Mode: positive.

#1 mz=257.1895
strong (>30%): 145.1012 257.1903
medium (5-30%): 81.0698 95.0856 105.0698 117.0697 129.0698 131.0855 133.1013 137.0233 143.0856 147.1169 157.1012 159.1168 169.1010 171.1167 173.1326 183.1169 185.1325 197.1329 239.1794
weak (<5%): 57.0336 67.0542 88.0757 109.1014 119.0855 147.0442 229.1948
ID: Composition C18H25O+; not identified further. Estimated probability 1.00. Observed at 3.7 min. Energy setting: 30.
Peaks: m/z 57.0336 C3H5O+; m/z 67.0542 C5H7+; m/z 81.0698 C6H9+; m/z 95.0856 C7H11+; m/z 105.0698 C8H9+; m/z 109.1014 C8H13+; m/z 117.0697 C9H9+; m/z 119.0855 C9H11+; m/z 129.0698 C10H9+; m/z 131.0855 C10H11+; m/z 133.1013 C10H13+; m/z 143.0856 C11H11+; m/z 145.1012 C11H13+; m/z 147.1169 C11H15+; m/z 157.1012 C12H13+; m/z 159.1168 C12H15+ (C6H10O lost); m/z 169.1010 C13H13+ (C5H12O lost); m/z 171.1167 C13H15+ (C5H10O lost); m/z 173.1326 C13H17+ (C5H8O lost); m/z 183.1169 C14H15+ (C4H10O lost); m/z 185.1325 C14H17+ (C4H8O lost); m/z 197.1329 C15H17+ (C3H8O lost); m/z 229.1948 C17H25+ (CO lost); m/z 239.1794 C18H23+ (H2O lost); m/z 257.1903 C18H25O+ precursor

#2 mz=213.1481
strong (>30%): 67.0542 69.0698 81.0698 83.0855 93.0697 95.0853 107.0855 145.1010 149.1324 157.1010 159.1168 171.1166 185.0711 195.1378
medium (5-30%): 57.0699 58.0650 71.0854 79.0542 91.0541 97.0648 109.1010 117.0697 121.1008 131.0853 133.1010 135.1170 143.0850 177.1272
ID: Precursor ion composition C12H21O3+; no structure assigned. Observed at 3.7 min. Energy setting: 30.
Peaks: m/z 57.0699 C4H9+; m/z 67.0542 C5H7+; m/z 69.0698 C5H9+; m/z 71.0854 C5H11+; m/z 79.0542 C6H7+; m/z 81.0698 C6H9+; m/z 83.0855 C6H11+; m/z 91.0541 C7H7+; m/z 93.0697 C7H9+; m/z 95.0853 C7H11+; m/z 97.0648 C6H9O+; m/z 107.0855 C8H11+; m/z 109.1010 C8H13+; m/z 117.0697 C9H9+ (C3H12O3 lost); m/z 121.1008 C9H13+ (C3H8O3 lost); m/z 131.0853 C10H11+ (C2H10O3 lost); m/z 133.1010 C10H13+ (C2H8O3 lost); m/z 135.1170 C10H15+ (C2H6O3 lost); m/z 143.0850 C11H11+ (CH10O3 lost); m/z 145.1010 C11H13+ (CH8O3 lost); m/z 149.1324 C11H17+ (CH2O2 + H2O lost); m/z 159.1168 C12H15+ (3 H2O lost); m/z 177.1272 C12H17O+ (2 H2O lost); m/z 195.1378 C12H19O2+ (H2O lost)

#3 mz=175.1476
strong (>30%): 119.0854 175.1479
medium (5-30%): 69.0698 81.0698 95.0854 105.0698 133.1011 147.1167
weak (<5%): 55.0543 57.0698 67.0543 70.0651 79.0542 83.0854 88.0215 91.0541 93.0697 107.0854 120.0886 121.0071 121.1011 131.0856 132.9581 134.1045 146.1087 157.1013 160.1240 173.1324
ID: Composition C13H19+; not identified further. Estimated probability 1.00. Observed at 3.7 min. Energy setting: 30.
Peaks: m/z 55.0543 C4H7+; m/z 69.0698 C5H9+; m/z 81.0698 C6H9+ (C7H10 lost); m/z 83.0854 C6H11+ (C7H8 lost); m/z 91.0541 C7H7+ (C6H12 lost); m/z 93.0697 C7H9+ (C6H10 lost); m/z 95.0854 C7H11+ (C6H8 lost); m/z 105.0698 C8H9+ (C5H10 lost); m/z 107.0854 C8H11+ (C5H8 lost); m/z 119.0854 C9H11+ (C4H8 lost); m/z 131.0856 C10H11+ (C3H8 lost); m/z 133.1011 C10H13+ (C3H6 lost); m/z 147.1167 C11H15+ (C2H4 lost); m/z 175.1479 C13H19+ precursor
Chance of each structure for C13H20O [M+H-H2O]+: 2,5,5-trimethyl-1,3,6,7-tetrahydronaphthalen-2-ol, CC1(O)CC=C2C(=CCCC2(C)C)C1 0.12; CC1=CC2=CC(O)CC(C)(C)C2CC1 (in silico) 0.03; other 0.85

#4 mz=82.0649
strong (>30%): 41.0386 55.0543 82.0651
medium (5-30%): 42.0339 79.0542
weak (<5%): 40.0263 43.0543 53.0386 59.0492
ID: Composition C5H8N+; not identified further. Estimated probability 0.99. Observed at 3.8 min. Energy setting: 30.
Peaks: m/z 41.0386 C3H5+ (C2H3N lost); m/z 42.0339 C2H4N+ (C3H4 lost); m/z 55.0543 C4H7+ (HCN lost); m/z 82.0651 C5H8N+ precursor

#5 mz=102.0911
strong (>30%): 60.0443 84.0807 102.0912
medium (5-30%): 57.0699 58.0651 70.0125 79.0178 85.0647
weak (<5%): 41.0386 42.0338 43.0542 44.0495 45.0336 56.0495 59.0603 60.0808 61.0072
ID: Composition C5H12NO+; not identified further. Estimated probability 0.98. Observed at 3.8 min. Energy setting: 30.
Peaks: m/z 41.0386 C3H5+ (C2H7NO lost); m/z 42.0338 C2H4N+ (C3H8O lost); m/z 56.0495 C3H6N+ (C2H6O lost); m/z 57.0699 C4H9+ (CH3NO lost); m/z 58.0651 C3H8N+ (C2H4O lost); m/z 60.0443 C2H6NO+ (C3H6 lost); m/z 84.0807 C5H10N+ (H2O lost); m/z 85.0647 C5H9O+ (NH3 lost); m/z 102.0912 C5H12NO+ precursor

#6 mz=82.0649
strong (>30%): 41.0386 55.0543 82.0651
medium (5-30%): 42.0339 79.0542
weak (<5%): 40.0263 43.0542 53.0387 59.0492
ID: Composition C5H8N+; not identified further. Estimated probability 0.99. Observed at 3.7 min. Energy setting: 30.
Peaks: m/z 41.0386 C3H5+ (C2H3N lost); m/z 42.0339 C2H4N+ (C3H4 lost); m/z 55.0543 C4H7+ (HCN lost); m/z 82.0651 C5H8N+ precursor

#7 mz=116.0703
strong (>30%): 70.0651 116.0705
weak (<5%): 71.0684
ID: Proline, O=C(O)C1CCCN1; C5H9NO2, [M+H]+. No standard was run. Class: Carboxylic acids and derivatives. Estimated probability 0.92. Observed at 3.7 min. Energy setting: 30.
Peaks: m/z 70.0651 C4H8N+ pyrrolinium (proline/pyrrolidine immonium); m/z 116.0705 C5H10NO2+ precursor
Chance of each structure for C5H9NO2 [M+H]+: Proline, O=C(O)C1CCCN1 0.92; other 0.08

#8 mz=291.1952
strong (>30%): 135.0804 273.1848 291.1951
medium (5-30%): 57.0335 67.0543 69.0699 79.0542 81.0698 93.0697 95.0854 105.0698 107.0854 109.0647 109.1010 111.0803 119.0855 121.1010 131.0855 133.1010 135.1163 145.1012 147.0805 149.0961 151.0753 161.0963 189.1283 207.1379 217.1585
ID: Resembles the [M+H-2H2O]+ spectrum of FA 18:2;O3 (m/z 293.2111); the precursor differs by -H2. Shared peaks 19, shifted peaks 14. That gives C18H27O3+. The scaffold is a hypothesis. Observed at 3.8 min. Energy setting: 30.
Peaks: m/z 67.0543 C5H7+; m/z 69.0699 C5H9+; m/z 79.0542 C6H7+; m/z 81.0698 C6H9+; m/z 93.0697 C7H9+; m/z 95.0854 C7H11+; m/z 105.0698 C8H9+; m/z 107.0854 C8H11+; m/z 109.0647 C7H9O+; m/z 109.1010 C8H13+; m/z 119.0855 C9H11+; m/z 121.1010 C9H13+; m/z 131.0855 C10H11+; m/z 133.1010 C10H13+; m/z 135.0804 C9H11O+; m/z 135.1163 C10H15+; m/z 145.1012 C11H13+; m/z 147.0805 C10H11O+; m/z 149.0961 C10H13O+; m/z 161.0963 C11H13O+; m/z 273.1848 C18H25O2+ (H2O lost); m/z 291.1951 C18H27O3+ precursor

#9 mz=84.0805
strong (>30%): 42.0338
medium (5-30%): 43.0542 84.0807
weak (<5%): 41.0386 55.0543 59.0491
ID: Composition C5H10N+; not identified further. Class: Organonitrogen compounds. Estimated probability 0.99. Observed at 3.7 min. Energy setting: 30.
Peaks: m/z 42.0338 C2H4N+ (C3H6 lost); m/z 43.0542 C3H7+ (C2H3N lost); m/z 84.0807 C5H10N+ precursor

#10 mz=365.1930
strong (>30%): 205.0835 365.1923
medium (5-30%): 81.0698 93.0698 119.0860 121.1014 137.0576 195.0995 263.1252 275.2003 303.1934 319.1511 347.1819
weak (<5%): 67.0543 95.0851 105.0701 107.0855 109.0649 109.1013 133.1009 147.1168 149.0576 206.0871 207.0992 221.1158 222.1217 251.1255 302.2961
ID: C18H30NaO6+; most likely C18H30O6 as [M+Na]+. No structure assigned. Estimated probability 0.96. Observed at 3.8 min. Energy setting: 30.
Peaks: m/z 67.0543 C5H7+; m/z 81.0698 C6H9+; m/z 93.0698 C7H9+; m/z 95.0851 C7H11+; m/z 105.0701 C8H9+; m/z 107.0855 C8H11+; m/z 109.0649 C7H9O+; m/z 109.1013 C8H13+; m/z 119.0860 C9H11+; m/z 121.1014 C9H13+; m/z 133.1009 C10H13+; m/z 137.0576 C6H10NaO2+; m/z 147.1168 C11H15+; m/z 149.0576 C7H10NaO2+; m/z 195.0995 C9H16NaO3+; m/z 205.0835 C10H14NaO3+; m/z 207.0992 C10H16NaO3+; m/z 221.1158 C11H18NaO3+; m/z 251.1255 C12H20NaO4+; m/z 263.1252 C13H20NaO4+; m/z 303.1934 C17H28NaO3+ (CH2O3 lost); m/z 319.1511 C16H24NaO5+ (C2H6O lost); m/z 347.1819 C18H28NaO5+ (H2O lost); m/z 365.1923 C18H30NaO6+ precursor

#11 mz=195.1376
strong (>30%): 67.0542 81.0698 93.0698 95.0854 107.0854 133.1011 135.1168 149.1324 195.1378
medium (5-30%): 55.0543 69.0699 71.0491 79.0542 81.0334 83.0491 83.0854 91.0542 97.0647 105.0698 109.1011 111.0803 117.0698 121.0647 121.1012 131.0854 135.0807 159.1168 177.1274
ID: Composition C12H19O2+; not identified further. Estimated probability 1.00. Observed at 3.7 min. Energy setting: 30.
Peaks: m/z 55.0543 C4H7+; m/z 67.0542 C5H7+; m/z 69.0699 C5H9+; m/z 71.0491 C4H7O+; m/z 79.0542 C6H7+; m/z 81.0334 C5H5O+; m/z 81.0698 C6H9+; m/z 83.0491 C5H7O+; m/z 83.0854 C6H11+; m/z 91.0542 C7H7+; m/z 93.0698 C7H9+; m/z 95.0854 C7H11+; m/z 97.0647 C6H9O+ (C6H10O lost); m/z 105.0698 C8H9+ (C4H10O2 lost); m/z 107.0854 C8H11+ (C4H8O2 lost); m/z 109.1011 C8H13+ (C4H6O2 lost); m/z 111.0803 C7H11O+ (C5H8O lost); m/z 117.0698 C9H9+ (C3H10O2 lost); m/z 121.0647 C8H9O+ (C4H10O lost); m/z 121.1012 C9H13+ (C3H6O2 lost); m/z 131.0854 C10H11+ (C2H8O2 lost); m/z 133.1011 C10H13+ (C2H6O2 lost); m/z 135.0807 C9H11O+ (C3H8O lost); m/z 135.1168 C10H15+ (C2H4O2 lost); m/z 149.1324 C11H17+ (CH2O2 lost); m/z 159.1168 C12H15+ (2 H2O lost); m/z 177.1274 C12H17O+ (H2O lost); m/z 195.1378 C12H19O2+ precursor

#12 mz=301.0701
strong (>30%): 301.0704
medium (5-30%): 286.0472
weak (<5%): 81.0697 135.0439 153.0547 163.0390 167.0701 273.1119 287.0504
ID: Composition C16H13O6+; not identified further. Class: Flavonoids. Estimated probability 0.99. Observed at 3.8 min. Energy setting: 30.
Peaks: m/z 135.0439 C8H7O2+; m/z 153.0547 C8H9O3+; m/z 163.0390 C9H7O3+; m/z 286.0472 C15H10O6+•; m/z 301.0704 C16H13O6+ precursor

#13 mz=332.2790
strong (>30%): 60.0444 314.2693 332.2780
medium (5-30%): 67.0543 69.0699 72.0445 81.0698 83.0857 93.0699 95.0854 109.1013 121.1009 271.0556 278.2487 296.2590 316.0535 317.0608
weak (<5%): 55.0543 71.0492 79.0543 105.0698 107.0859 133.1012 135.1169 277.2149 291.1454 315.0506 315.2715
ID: C18H38NO4+; most likely C18H37NO4 as [M+H]+. No structure assigned. Estimated probability 0.92. Observed at 3.7 min. Energy setting: 30.
Peaks: m/z 60.0444 C2H6NO+; m/z 67.0543 C5H7+; m/z 69.0699 C5H9+; m/z 72.0445 C3H6NO+; m/z 79.0543 C6H7+; m/z 81.0698 C6H9+; m/z 83.0857 C6H11+; m/z 93.0699 C7H9+; m/z 95.0854 C7H11+; m/z 107.0859 C8H11+; m/z 109.1013 C8H13+; m/z 121.1009 C9H13+; m/z 135.1169 C10H15+; m/z 278.2487 C18H32NO+ (3 H2O lost); m/z 296.2590 C18H34NO2+ (2 H2O lost); m/z 314.2693 C18H36NO3+ (H2O lost); m/z 332.2780 C18H38NO4+ precursor
Chance of each structure for C18H37NO4 [M+H]+: OCC(O)CCCCCCCCCCC1CCC(O)C(CO)N1 0.14; other 0.86

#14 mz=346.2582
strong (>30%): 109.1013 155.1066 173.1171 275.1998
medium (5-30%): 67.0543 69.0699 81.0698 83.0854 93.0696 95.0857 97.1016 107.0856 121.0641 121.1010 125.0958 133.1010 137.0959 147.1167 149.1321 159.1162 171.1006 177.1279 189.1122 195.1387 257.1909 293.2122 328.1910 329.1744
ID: Composition C18H36NO5+; not identified further. Class: Fatty Acyls. Estimated probability 1.00. Observed at 3.7 min. Energy setting: 30.
Peaks: m/z 67.0543 C5H7+; m/z 69.0699 C5H9+; m/z 81.0698 C6H9+; m/z 83.0854 C6H11+; m/z 93.0696 C7H9+; m/z 95.0857 C7H11+; m/z 97.1016 C7H13+; m/z 107.0856 C8H11+; m/z 109.1013 C8H13+; m/z 121.0641 C8H9O+; m/z 121.1010 C9H13+; m/z 125.0958 C8H13O+; m/z 133.1010 C10H13+; m/z 137.0959 C9H13O+; m/z 147.1167 C11H15+; m/z 149.1321 C11H17+; m/z 155.1066 C9H15O2+; m/z 159.1162 C12H15+; m/z 171.1006 C9H15O3+; m/z 173.1171 C9H17O3+; m/z 177.1279 C12H17O+; m/z 189.1122 C9H17O4+; m/z 257.1909 C18H25O+ (H11NO4 lost); m/z 275.1998 C18H27O2+ (H9NO3 lost); m/z 293.2122 C18H29O3+ (2 H2O + NH3 lost)

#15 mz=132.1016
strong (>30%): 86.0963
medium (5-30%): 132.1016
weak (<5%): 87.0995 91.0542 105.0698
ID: Composition C6H14NO2+; not identified further. Class: Carboxylic acids and derivatives. Possibly formed in the source. Estimated probability 1.00. Observed at 3.7 min. Energy setting: 30.
Peaks: m/z 86.0963 C5H12N+ (CH2O2 lost); m/z 132.1016 C6H14NO2+ precursor

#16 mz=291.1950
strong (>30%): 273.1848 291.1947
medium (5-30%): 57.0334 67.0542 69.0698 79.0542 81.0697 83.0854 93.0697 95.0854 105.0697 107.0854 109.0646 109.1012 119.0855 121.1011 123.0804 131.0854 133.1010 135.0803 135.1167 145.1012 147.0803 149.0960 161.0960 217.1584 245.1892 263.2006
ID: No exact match. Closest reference: FA 18:2;O3 ([M+H-2H2O]+ 293.2111), shifted by -2.0157 (-H2). 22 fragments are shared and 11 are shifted. That gives C18H27O3+. Treat the relationship as a lead only. Observed at 3.7 min. Energy setting: 30.
Peaks: m/z 67.0542 C5H7+; m/z 69.0698 C5H9+; m/z 79.0542 C6H7+; m/z 81.0697 C6H9+; m/z 83.0854 C6H11+; m/z 93.0697 C7H9+; m/z 95.0854 C7H11+; m/z 105.0697 C8H9+; m/z 107.0854 C8H11+; m/z 109.0646 C7H9O+; m/z 109.1012 C8H13+; m/z 119.0855 C9H11+; m/z 121.1011 C9H13+; m/z 123.0804 C8H11O+; m/z 131.0854 C10H11+; m/z 133.1010 C10H13+; m/z 135.0803 C9H11O+; m/z 135.1167 C10H15+; m/z 145.1012 C11H13+; m/z 147.0803 C10H11O+; m/z 149.0960 C10H13O+; m/z 161.0960 C11H13O+; m/z 245.1892 C17H25O+ (CH2O2 lost); m/z 273.1848 C18H25O2+ (H2O lost); m/z 291.1947 C18H27O3+ precursor

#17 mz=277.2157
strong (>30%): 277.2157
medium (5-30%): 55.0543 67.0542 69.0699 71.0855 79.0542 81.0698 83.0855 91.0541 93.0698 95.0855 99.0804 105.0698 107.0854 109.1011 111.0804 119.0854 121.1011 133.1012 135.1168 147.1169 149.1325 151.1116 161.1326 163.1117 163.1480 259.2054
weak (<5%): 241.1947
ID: Composition C18H29O2+; not identified further. Estimated probability 1.00. Observed at 3.8 min. Energy setting: 30.
Peaks: m/z 55.0543 C4H7+; m/z 67.0542 C5H7+; m/z 69.0699 C5H9+; m/z 71.0855 C5H11+; m/z 79.0542 C6H7+; m/z 81.0698 C6H9+; m/z 83.0855 C6H11+; m/z 91.0541 C7H7+; m/z 93.0698 C7H9+; m/z 95.0855 C7H11+; m/z 99.0804 C6H11O+; m/z 105.0698 C8H9+; m/z 107.0854 C8H11+; m/z 109.1011 C8H13+; m/z 111.0804 C7H11O+; m/z 119.0854 C9H11+; m/z 121.1011 C9H13+; m/z 133.1012 C10H13+; m/z 135.1168 C10H15+; m/z 147.1169 C11H15+; m/z 149.1325 C11H17+; m/z 151.1116 C10H15O+; m/z 161.1326 C12H17+; m/z 163.1117 C11H15O+; m/z 163.1480 C12H19+; m/z 241.1947 C18H25+ (2 H2O lost); m/z 259.2054 C18H27O+ (H2O lost); m/z 277.2157 C18H29O2+ precursor

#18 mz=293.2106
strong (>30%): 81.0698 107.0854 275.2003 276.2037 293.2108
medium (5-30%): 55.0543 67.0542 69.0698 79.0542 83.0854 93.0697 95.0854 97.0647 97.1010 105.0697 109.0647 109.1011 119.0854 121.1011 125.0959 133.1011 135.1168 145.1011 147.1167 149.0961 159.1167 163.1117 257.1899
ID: Composition C18H29O3+; not identified further. Estimated probability 1.00. Observed at 3.7 min. Energy setting: 30.
Peaks: m/z 55.0543 C4H7+; m/z 67.0542 C5H7+; m/z 69.0698 C5H9+; m/z 79.0542 C6H7+; m/z 81.0698 C6H9+; m/z 83.0854 C6H11+; m/z 93.0697 C7H9+; m/z 95.0854 C7H11+; m/z 97.0647 C6H9O+; m/z 97.1010 C7H13+; m/z 105.0697 C8H9+; m/z 107.0854 C8H11+; m/z 109.0647 C7H9O+; m/z 109.1011 C8H13+; m/z 119.0854 C9H11+; m/z 121.1011 C9H13+; m/z 125.0959 C8H13O+; m/z 133.1011 C10H13+; m/z 135.1168 C10H15+; m/z 145.1011 C11H13+; m/z 147.1167 C11H15+; m/z 149.0961 C10H13O+; m/z 159.1167 C12H15+; m/z 163.1117 C11H15O+; m/z 257.1899 C18H25O+ (2 H2O lost); m/z 275.2003 C18H27O2+ (H2O lost); m/z 293.2108 C18H29O3+ precursor

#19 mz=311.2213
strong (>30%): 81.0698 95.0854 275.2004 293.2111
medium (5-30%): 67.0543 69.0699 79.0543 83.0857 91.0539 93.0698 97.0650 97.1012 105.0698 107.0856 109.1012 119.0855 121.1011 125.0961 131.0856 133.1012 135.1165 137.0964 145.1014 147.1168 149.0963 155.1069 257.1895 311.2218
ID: Composition C18H31O4+; not identified further. Class: Fatty Acyls. Estimated probability 1.00. Observed at 3.7 min. Energy setting: 30.
Peaks: m/z 67.0543 C5H7+; m/z 69.0699 C5H9+; m/z 79.0543 C6H7+; m/z 81.0698 C6H9+; m/z 83.0857 C6H11+; m/z 91.0539 C7H7+; m/z 93.0698 C7H9+; m/z 95.0854 C7H11+; m/z 97.0650 C6H9O+; m/z 97.1012 C7H13+; m/z 105.0698 C8H9+; m/z 107.0856 C8H11+; m/z 109.1012 C8H13+; m/z 119.0855 C9H11+; m/z 121.1011 C9H13+; m/z 125.0961 C8H13O+; m/z 131.0856 C10H11+; m/z 133.1012 C10H13+; m/z 135.1165 C10H15+; m/z 137.0964 C9H13O+; m/z 145.1014 C11H13+; m/z 147.1168 C11H15+; m/z 149.0963 C10H13O+; m/z 155.1069 C9H15O2+; m/z 257.1895 C18H25O+ (3 H2O lost); m/z 275.2004 C18H27O2+ (2 H2O lost); m/z 293.2111 C18H29O3+ (H2O lost); m/z 311.2218 C18H31O4+ precursor

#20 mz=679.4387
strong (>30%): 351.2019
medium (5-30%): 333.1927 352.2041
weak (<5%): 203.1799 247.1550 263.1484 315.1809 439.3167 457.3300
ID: No confident match or formula. Observed at 3.9 min. Energy setting: 30.

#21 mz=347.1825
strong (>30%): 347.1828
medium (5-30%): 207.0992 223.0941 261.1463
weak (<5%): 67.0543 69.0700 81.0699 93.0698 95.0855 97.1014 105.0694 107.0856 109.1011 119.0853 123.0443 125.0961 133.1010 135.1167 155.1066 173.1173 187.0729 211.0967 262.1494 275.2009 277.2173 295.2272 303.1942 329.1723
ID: C18H28NaO5+; most likely C18H28O5 as [M+Na]+. No structure assigned. Estimated probability 0.97. Observed at 3.9 min. Energy setting: 30.
Peaks: m/z 67.0543 C5H7+; m/z 69.0700 C5H9+; m/z 81.0699 C6H9+; m/z 93.0698 C7H9+; m/z 95.0855 C7H11+; m/z 109.1011 C8H13+; m/z 119.0853 C9H11+; m/z 123.0443 C7H7O2+; m/z 125.0961 C8H13O+; m/z 133.1010 C10H13+; m/z 135.1167 C10H15+; m/z 155.1066 C9H15O2+; m/z 173.1173 C9H17O3+; m/z 187.0729 C10H12NaO2+; m/z 207.0992 C10H16NaO3+; m/z 211.0967 C11H15O4+; m/z 223.0941 C10H16NaO4+; m/z 261.1463 C14H22NaO3+ (C4H6O2 lost); m/z 303.1942 C17H28NaO3+ (CO2 lost); m/z 329.1723 C18H26NaO4+ (H2O lost); m/z 347.1828 C18H28NaO5+ precursor

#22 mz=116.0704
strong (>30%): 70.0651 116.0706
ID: Proline, O=C(O)C1CCCN1; C5H9NO2, [M+H]+. No standard was run. Class: Carboxylic acids and derivatives. Estimated probability 0.92. Observed at 3.8 min. Energy setting: 30.
Peaks: m/z 70.0651 C4H8N+ pyrrolinium (proline/pyrrolidine immonium); m/z 116.0706 C5H10NO2+ precursor
Chance of each structure for C5H9NO2 [M+H]+: Proline, O=C(O)C1CCCN1 0.92; other 0.08

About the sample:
Source: Medicago sativa (alfalfa silage)
Acquired on: Thermo Orbitrap Exploris 120
Study design: Alfalfa silage was prepared with or without a Lactiplantibacillus plantarum BX62 inoculant and analysed by untargeted metabolomics. The study asks whether inoculation changes silage flavonoid content, which is linked to higher milk fat in goats fed the silage.
Treatment: no inoculation (water spray control)
Material: alfalfa silage
Method: positive mode
Sample: sample source: CK Silage; chromatography: Reversed phase; Phenomenex Kinetex HILIC (50 x 2.1 mm, 2.6 μm)
Title: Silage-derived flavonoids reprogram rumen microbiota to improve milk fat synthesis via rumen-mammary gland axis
